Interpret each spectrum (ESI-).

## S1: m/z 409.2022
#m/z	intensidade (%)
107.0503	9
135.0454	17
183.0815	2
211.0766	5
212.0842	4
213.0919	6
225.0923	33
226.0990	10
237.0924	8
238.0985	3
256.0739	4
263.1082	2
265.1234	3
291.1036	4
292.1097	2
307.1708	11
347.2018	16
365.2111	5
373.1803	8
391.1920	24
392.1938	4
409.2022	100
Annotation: The ion is C25H29O5-. Class: Stilbenes. Energy setting: 27.5.
Peak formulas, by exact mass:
- m/z 409.2022 C25H29O5- (precursor)
- m/z 391.1920 C25H27O4- loss of H2O
- m/z 347.2018 C24H27O2- loss of CH2O3
- m/z 307.1708 C21H23O2-
- m/z 291.1036 C19H15O3-
- m/z 265.1234 C18H17O2-
- m/z 263.1082 C18H15O2-
- m/z 256.0739 C15H12O4-•
- m/z 237.0924 C16H13O2-
- m/z 225.0923 C15H13O2-
- m/z 213.0919 C14H13O2-
- m/z 212.0842 C14H12O2-•
- m/z 211.0766 C14H11O2-
- m/z 183.0815 C13H11O-
- m/z 135.0454 C8H7O2-
- m/z 107.0503 C7H7O-

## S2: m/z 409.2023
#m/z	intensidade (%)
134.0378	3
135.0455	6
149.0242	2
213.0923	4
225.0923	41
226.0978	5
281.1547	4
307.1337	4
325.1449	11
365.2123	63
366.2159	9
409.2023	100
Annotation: The ion is C25H29O5-. Class: Stilbenes. Energy setting: 27.5.
Peak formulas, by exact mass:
- m/z 409.2023 C25H29O5- (precursor)
- m/z 365.2123 C24H29O3- loss of CO2
- m/z 325.1449 C20H21O4- loss of C5H8O
- m/z 307.1337 C20H19O3-
- m/z 281.1547 C19H21O2-
- m/z 225.0923 C15H13O2-
- m/z 213.0923 C14H13O2-
- m/z 135.0455 C8H7O2-

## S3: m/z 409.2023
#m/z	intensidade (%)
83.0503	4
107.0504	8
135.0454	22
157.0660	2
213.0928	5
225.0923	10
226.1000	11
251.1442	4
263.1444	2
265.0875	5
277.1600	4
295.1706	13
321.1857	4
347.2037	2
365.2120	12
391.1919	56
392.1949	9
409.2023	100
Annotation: The ion is C25H29O5-. Energy setting: 27.5.
Peak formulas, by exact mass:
- m/z 409.2023 C25H29O5- (precursor)
- m/z 391.1919 C25H27O4- loss of H2O
- m/z 365.2120 C24H29O3- loss of CO2
- m/z 321.1857 C22H25O2- loss of C3H4O3
- m/z 295.1706 C20H23O2-
- m/z 277.1600 C20H21O-
- m/z 265.0875 C17H13O3-
- m/z 251.1442 C18H19O-
- m/z 226.1000 C15H14O2-•
- m/z 225.0923 C15H13O2-
- m/z 213.0928 C14H13O2-
- m/z 135.0454 C8H7O2-
- m/z 107.0504 C7H7O-
- m/z 83.0503 C5H7O-

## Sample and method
Species named by the depositors: Amorpha fruticosa
Acquired on: Q Exactive
Dataset: Reference metabolome of Amorpha fruticosa, several tissues, redundant spectra removed
